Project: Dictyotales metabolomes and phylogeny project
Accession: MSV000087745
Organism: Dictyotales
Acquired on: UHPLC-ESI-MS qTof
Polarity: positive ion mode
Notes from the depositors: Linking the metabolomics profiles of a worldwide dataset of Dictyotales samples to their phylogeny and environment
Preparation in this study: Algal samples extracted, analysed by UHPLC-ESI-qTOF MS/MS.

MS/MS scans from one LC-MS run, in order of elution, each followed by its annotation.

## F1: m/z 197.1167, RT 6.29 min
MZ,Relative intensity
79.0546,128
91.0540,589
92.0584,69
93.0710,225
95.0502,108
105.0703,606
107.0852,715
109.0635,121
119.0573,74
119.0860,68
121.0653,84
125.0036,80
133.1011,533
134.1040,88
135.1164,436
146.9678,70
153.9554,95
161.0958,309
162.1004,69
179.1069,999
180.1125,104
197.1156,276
Level 3: C11H16O3 | [M+H]+ | Loliolide or isomer | CC1(C)CC(O)CC2(C)OC(=O)C=C12.
Peak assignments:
  79.0546 C6H7+
  91.0540 C7H7+
  105.0703 C8H9+ (C3H8O3 lost)
  107.0852 C8H11+ (C3H6O3 lost)
  119.0860 C9H11+ (C2H6O3 lost)
  121.0653 C8H9O+ (C3H8O2 lost)
  133.1011 C10H13+ (CH2O2 + H2O lost)
  135.1164 C10H15+ (CH2O3 lost)
  161.0958 C11H13O+ (2 H2O lost)
  179.1069 C11H15O2+ (H2O lost)
  197.1156 precursor

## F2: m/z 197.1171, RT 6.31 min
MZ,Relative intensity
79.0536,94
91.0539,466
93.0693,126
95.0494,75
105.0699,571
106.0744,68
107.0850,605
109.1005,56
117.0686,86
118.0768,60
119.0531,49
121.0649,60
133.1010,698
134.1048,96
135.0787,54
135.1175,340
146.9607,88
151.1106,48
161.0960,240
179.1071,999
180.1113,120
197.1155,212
Level 3: C11H16O3 | [M+H]+ | Loliolide or isomer | C1(=O)C=C2C(C)(C)CC(O)CC2(C)O1.
Peak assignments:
  79.0536 C6H7+
  91.0539 C7H7+
  93.0693 C7H9+
  95.0494 C6H7O+
  105.0699 C8H9+ (C3H8O3 lost)
  107.0850 C8H11+ (C3H6O3 lost)
  109.1005 C8H13+ (C3H4O3 lost)
  121.0649 C8H9O+ (C3H8O2 lost)
  133.1010 C10H13+ (CH2O2 + H2O lost)
  135.1175 C10H15+ (CH2O3 lost)
  161.0960 C11H13O+ (2 H2O lost)
  179.1071 C11H15O2+ (H2O lost)
  197.1155 precursor

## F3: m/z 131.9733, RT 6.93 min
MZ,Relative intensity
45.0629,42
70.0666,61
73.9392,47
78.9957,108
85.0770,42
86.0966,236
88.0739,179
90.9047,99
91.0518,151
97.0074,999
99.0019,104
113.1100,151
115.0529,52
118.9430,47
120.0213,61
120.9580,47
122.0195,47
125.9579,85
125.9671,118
No confident match or formula.

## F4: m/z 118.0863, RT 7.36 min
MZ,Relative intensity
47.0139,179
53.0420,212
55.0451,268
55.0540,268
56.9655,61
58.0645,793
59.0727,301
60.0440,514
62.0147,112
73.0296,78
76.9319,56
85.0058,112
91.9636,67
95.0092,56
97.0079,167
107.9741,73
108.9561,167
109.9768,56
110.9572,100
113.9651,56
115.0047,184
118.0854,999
Ion formula C5H12NO2+; adduct and structure open.
Peak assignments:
  55.0540 C4H7+ (CH5NO2 lost)
  58.0645 C3H8N+ (C2H4O2 lost)
  60.0440 C2H6NO+ (C3H6O lost)
  118.0854 precursor

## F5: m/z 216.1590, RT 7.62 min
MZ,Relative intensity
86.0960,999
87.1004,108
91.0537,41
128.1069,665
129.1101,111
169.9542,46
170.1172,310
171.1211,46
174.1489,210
C11H21NO3, [M+H]+: Ethyl 3-(N-butylacetamido)propionate or an isomer (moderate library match). CCCCN(CCC(=O)OCC)C(C)=O.
Peak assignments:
  86.0960 C5H12N+
  128.1069 C7H14NO+ (C4H8O2 lost)
  170.1172 C9H16NO2+ (C2H6O lost)
  174.1489 C9H20NO2+ (C2H2O lost)

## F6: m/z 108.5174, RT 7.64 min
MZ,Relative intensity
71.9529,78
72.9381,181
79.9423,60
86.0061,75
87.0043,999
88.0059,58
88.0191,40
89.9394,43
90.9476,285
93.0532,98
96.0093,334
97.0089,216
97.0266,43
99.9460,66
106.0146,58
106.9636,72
Not annotated.

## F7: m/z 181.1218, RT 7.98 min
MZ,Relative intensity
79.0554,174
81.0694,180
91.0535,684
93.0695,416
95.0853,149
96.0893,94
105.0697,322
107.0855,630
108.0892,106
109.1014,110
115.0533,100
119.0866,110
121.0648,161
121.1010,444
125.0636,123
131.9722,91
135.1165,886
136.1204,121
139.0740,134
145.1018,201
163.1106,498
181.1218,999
Ion C11H17O2+, likely [M+H]+ of C11H16O2; structure open.
Peak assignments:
  81.0694 C6H9+
  91.0535 C7H7+ (C4H10O2 lost)
  93.0695 C7H9+ (C4H8O2 lost)
  95.0853 C7H11+ (C4H6O2 lost)
  105.0697 C8H9+ (C3H8O2 lost)
  107.0855 C8H11+ (C3H6O2 lost)
  109.1014 C8H13+ (C3H4O2 lost)
  115.0533 C9H7+ (C2H10O2 lost)
  121.0648 C8H9O+ (C3H8O lost)
  121.1010 C9H13+ (C2H4O2 lost)
  135.1165 C10H15+ (CH2O2 lost)
  145.1018 C11H13+ (2 H2O lost)
  181.1218 precursor
Structure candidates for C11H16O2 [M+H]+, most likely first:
  Dihydroactinidiolide, CC1(C)CCCC2(C)OC(=O)C=C12, p=0.14
  other, p=0.86

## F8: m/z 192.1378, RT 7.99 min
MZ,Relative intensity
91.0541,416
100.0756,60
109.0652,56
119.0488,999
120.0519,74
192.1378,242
Neutral formula C12H17NO ([M+H]+); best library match DEET, SMILES CCN(CC)C(=O)c1cccc(C)c1.
Peak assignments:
  91.0541 C7H7+
  100.0756 C5H10NO+ (C7H8 lost)
  109.0652 C7H9O+ (C5H9N lost)
  119.0488 C8H7O+ (C4H11N lost)
  192.1378 precursor

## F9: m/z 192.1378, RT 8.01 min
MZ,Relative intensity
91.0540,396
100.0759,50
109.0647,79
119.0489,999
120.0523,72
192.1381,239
DEET, C12H17NO, [M+H]+, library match (level 2). SMILES CCN(CC)C(=O)c1cccc(C)c1.
Peak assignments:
  91.0540 C7H7+
  100.0759 C5H10NO+ (C7H8 lost)
  109.0647 C7H9O+ (C5H9N lost)
  119.0489 C8H7O+ (C4H11N lost)
  192.1381 precursor

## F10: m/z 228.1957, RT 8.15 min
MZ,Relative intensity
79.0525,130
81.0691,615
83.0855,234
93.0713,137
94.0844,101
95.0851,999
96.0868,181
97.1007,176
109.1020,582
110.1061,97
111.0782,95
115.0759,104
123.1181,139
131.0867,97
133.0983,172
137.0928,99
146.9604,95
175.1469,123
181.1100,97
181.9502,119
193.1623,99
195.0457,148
Ion formula C13H26NO2+; adduct and structure open.
Peak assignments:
  81.0691 C6H9+
  83.0855 C6H11+
  95.0851 C7H11+
  97.1007 C7H13+
  109.1020 C8H13+
  115.0759 C6H11O2+

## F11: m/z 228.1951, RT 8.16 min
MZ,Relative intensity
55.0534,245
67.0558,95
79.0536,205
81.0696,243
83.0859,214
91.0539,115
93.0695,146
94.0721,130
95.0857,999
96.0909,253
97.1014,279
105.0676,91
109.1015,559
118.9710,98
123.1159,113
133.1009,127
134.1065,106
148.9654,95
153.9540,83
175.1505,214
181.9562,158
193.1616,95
Ion formula C13H26NO2+; adduct and structure open.
Peak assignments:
  55.0534 C4H7+
  79.0536 C6H7+
  81.0696 C6H9+
  83.0859 C6H11+
  91.0539 C7H7+
  93.0695 C7H9+
  95.0857 C7H11+
  97.1014 C7H13+
  109.1015 C8H13+
  123.1159 C9H15+
  133.1009 C10H13+ (C3H13NO2 lost)

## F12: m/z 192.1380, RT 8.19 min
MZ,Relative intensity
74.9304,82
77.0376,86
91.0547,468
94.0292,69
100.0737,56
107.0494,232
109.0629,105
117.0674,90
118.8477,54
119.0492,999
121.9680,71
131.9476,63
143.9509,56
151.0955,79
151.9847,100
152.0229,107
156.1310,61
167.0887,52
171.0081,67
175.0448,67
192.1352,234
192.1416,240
Ion formula C12H18NO+; adduct and structure open.
Peak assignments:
  77.0376 C6H5+
  91.0547 C7H7+
  94.0292 C5H4NO+ (C7H14 lost)
  107.0494 C7H7O+ (C5H11N lost)
  119.0492 C8H7O+ (C4H11N lost)

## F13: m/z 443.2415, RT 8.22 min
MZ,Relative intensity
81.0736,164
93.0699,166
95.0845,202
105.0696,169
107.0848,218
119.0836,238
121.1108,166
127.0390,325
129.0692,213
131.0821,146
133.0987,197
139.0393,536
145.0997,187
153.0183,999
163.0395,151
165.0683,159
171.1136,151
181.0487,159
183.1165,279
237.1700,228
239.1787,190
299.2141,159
Ion formula C26H35O6+; adduct and structure open.
Peak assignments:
  93.0699 C7H9+
  95.0845 C7H11+
  105.0696 C8H9+
  107.0848 C8H11+
  127.0390 C6H7O3+
  129.0692 C10H9+
  139.0393 C7H7O3+
  153.0183 C7H5O4+
  163.0395 C9H7O3+
  181.0487 C9H9O4+
  183.1165 C14H15+
  237.1700 C11H25O5+
  239.1787 C18H23+
Structure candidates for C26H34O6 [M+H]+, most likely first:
  Cinobufagin, CC(=O)OC1C(c2ccc(=O)oc2)C2(C)CCC3C(CCC4CC(O)CCC43C)C23OC13, p=0.26
  other, p=0.74

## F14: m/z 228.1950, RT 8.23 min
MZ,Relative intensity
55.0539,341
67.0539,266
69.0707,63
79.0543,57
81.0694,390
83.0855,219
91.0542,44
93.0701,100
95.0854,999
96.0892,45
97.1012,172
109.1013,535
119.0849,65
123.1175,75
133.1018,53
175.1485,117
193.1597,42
Ion formula C13H26NO2+; adduct and structure open.
Peak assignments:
  55.0539 C4H7+
  67.0539 C5H7+
  69.0707 C5H9+
  79.0543 C6H7+
  81.0694 C6H9+
  83.0855 C6H11+
  91.0542 C7H7+
  93.0701 C7H9+
  95.0854 C7H11+
  97.1012 C7H13+
  109.1013 C8H13+
  119.0849 C9H11+
  123.1175 C9H15+
  133.1018 C10H13+ (C3H13NO2 lost)
  175.1485 C13H19+ (2 H2O + NH3 lost)
  193.1597 C13H21O+ (H2O + NH3 lost)

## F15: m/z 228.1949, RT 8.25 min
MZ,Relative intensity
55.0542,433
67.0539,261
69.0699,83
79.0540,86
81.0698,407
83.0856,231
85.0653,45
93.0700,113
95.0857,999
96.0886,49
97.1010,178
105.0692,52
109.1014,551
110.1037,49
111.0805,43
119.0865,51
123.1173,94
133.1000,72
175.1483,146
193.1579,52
Ion formula C13H26NO2+; adduct and structure open.
Peak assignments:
  55.0542 C4H7+
  67.0539 C5H7+
  69.0699 C5H9+
  79.0540 C6H7+
  81.0698 C6H9+
  83.0856 C6H11+
  85.0653 C5H9O+
  93.0700 C7H9+
  95.0857 C7H11+
  97.1010 C7H13+
  105.0692 C8H9+
  109.1014 C8H13+
  111.0805 C7H11O+
  119.0865 C9H11+
  123.1173 C9H15+
  175.1483 C13H19+ (2 H2O + NH3 lost)
  193.1579 C13H21O+ (H2O + NH3 lost)

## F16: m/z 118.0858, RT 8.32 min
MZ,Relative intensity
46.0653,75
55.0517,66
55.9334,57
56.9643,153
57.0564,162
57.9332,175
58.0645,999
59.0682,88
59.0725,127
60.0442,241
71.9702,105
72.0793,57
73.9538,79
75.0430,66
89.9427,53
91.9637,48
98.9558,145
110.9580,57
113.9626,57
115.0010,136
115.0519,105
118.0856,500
Ion formula C5H12NO2+; adduct and structure open.
Peak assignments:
  46.0653 C2H8N+ (C3H4O2 lost)
  58.0645 C3H8N+ (C2H4O2 lost)
  60.0442 C2H6NO+ (C3H6O lost)
  75.0430 C3H7O2+ (C2H5N lost)
  118.0856 precursor

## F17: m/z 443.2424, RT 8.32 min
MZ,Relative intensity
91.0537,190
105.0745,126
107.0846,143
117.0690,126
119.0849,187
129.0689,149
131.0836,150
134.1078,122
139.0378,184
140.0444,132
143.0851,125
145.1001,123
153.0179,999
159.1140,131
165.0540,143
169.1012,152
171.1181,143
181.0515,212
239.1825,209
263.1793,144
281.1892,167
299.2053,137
Ion formula C26H35O6+; adduct and structure open.
Peak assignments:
  91.0537 C7H7+
  107.0846 C8H11+
  117.0690 C9H9+
  119.0849 C9H11+
  129.0689 C10H9+
  143.0851 C11H11+
  153.0179 C7H5O4+
  165.0540 C9H9O3+
  169.1012 C13H13+
  263.1793 C20H23+
  281.1892 C20H25O+
Structure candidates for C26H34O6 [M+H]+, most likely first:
  Cinobufagin, CC(=O)OC1C(c2ccc(=O)oc2)C2(C)CCC3C(CCC4CC(O)CCC43C)C23OC13, p=0.26
  other, p=0.74

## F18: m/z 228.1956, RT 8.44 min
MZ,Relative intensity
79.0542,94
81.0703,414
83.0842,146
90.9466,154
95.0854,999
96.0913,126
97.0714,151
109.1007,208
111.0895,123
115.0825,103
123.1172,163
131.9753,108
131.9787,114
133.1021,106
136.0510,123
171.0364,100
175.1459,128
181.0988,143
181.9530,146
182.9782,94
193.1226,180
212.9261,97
Ion formula C13H26NO2+; adduct and structure open.
Peak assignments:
  79.0542 C6H7+
  81.0703 C6H9+
  95.0854 C7H11+
  109.1007 C8H13+
  123.1172 C9H15+
  133.1021 C10H13+ (C3H13NO2 lost)

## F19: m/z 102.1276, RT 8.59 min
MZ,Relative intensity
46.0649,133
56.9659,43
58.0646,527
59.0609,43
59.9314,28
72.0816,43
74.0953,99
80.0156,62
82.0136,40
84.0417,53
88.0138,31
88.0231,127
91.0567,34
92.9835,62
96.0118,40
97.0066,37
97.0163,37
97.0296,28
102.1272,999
Ion C6H16N+, likely [M+H]+ of C6H15N; structure open.
Peak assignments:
  46.0649 C2H8N+ (C4H8 lost)
  58.0646 C3H8N+ (C3H8 lost)
  72.0816 C4H10N+ (C2H6 lost)
  102.1272 precursor
Structure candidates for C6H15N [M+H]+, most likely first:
  Triethylamine, CCN(CC)CC, p=0.51
  other, p=0.49

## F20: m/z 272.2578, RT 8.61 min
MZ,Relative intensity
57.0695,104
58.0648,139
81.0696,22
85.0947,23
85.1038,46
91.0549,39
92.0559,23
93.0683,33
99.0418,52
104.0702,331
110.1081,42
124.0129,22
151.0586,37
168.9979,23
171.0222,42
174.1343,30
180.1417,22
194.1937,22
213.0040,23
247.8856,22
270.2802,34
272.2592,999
Ion formula C16H34NO2+; adduct and structure open.
Peak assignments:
  57.0695 C4H9+
  58.0648 C3H8N+
  81.0696 C6H9+
  91.0549 C7H7+
  104.0702 C4H10NO2+
  272.2592 precursor
Structure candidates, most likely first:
  2-(Dodecyldimethylammonio)acetate, CCCCCCCCCCCC[N+](C)(C)CC(=O)[O-] as [M+H]+, p=0.25
  Dodecyl methacrylate, C=C(C)C(=O)OCCCCCCCCCCCC as [M+NH4]+, p=0.06
  dodecyl 4-aminobutanoate, CCCCCCCCCCCCOC(=O)CCCN as [M+H]+, p=0.03
  other, p=0.66

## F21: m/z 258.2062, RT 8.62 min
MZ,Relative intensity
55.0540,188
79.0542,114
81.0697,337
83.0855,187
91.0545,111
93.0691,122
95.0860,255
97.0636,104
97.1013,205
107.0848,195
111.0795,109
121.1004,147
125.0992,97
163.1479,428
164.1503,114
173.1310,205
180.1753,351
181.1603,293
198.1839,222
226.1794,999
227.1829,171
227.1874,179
Ion C14H28NO3+, likely [M+H]+ of C14H27NO3; structure open.
Peak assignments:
  55.0540 C4H7+
  79.0542 C6H7+
  81.0697 C6H9+
  83.0855 C6H11+
  91.0545 C7H7+
  93.0691 C7H9+
  95.0860 C7H11+
  97.1013 C7H13+
  107.0848 C8H11+
  111.0795 C7H11O+
  121.1004 C9H13+
  163.1479 C12H19+ (C2H9NO3 lost)
  180.1753 C12H22N+ (C2H6O3 lost)
  226.1794 C13H24NO2+ (CH4O lost)
Structure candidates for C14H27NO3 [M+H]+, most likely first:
  COC(=O)CCCCCCCCCCCC(N)=O (in silico), p=0.09
  14-amino-14-oxotetradecanoic acid, NC(=O)CCCCCCCCCCCCC(=O)O (in silico), p=0.03
  other, p=0.88

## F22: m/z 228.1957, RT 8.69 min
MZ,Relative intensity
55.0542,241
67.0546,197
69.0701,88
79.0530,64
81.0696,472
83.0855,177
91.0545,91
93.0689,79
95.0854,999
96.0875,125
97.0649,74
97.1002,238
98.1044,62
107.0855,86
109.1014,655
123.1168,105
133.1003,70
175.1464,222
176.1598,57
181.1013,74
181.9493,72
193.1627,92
Ion formula C13H26NO2+; adduct and structure open.
Peak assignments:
  55.0542 C4H7+
  67.0546 C5H7+
  69.0701 C5H9+
  81.0696 C6H9+
  83.0855 C6H11+
  91.0545 C7H7+
  93.0689 C7H9+
  95.0854 C7H11+
  97.0649 C6H9O+
  97.1002 C7H13+
  107.0855 C8H11+
  109.1014 C8H13+
  123.1168 C9H15+
  133.1003 C10H13+ (C3H13NO2 lost)

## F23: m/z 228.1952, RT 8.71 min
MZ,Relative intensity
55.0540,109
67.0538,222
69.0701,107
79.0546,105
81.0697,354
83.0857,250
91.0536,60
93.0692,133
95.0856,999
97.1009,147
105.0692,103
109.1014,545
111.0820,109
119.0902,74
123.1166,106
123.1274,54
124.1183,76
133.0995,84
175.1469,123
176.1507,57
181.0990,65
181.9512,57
Ion formula C13H26NO2+; adduct and structure open.
Peak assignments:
  55.0540 C4H7+
  67.0538 C5H7+
  69.0701 C5H9+
  79.0546 C6H7+
  81.0697 C6H9+
  83.0857 C6H11+
  91.0536 C7H7+
  93.0692 C7H9+
  95.0856 C7H11+
  97.1009 C7H13+
  105.0692 C8H9+
  109.1014 C8H13+
  123.1166 C9H15+

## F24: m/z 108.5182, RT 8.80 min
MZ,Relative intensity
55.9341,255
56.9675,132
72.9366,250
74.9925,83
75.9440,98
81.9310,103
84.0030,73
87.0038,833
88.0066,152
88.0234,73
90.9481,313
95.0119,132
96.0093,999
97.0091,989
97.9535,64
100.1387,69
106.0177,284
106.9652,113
Unassigned.

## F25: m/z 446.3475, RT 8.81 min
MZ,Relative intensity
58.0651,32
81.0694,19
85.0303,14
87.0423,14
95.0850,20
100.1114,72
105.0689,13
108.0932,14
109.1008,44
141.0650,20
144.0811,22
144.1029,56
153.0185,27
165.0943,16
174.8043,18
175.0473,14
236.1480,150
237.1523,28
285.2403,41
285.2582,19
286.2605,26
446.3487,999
[M+H]+ of LDGTS 14:0, C24H47NO6 (rule-based lipid annotation).
Peak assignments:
  58.0651 C3H8N+
  81.0694 C6H9+
  95.0850 C7H11+
  100.1114 C6H14N+
  105.0689 C8H9+
  109.1008 C8H13+
  144.0811 C10H10N+
  153.0185 C7H5O4+
  236.1480 C10H22NO5+
  285.2582 C21H33+
  446.3487 precursor
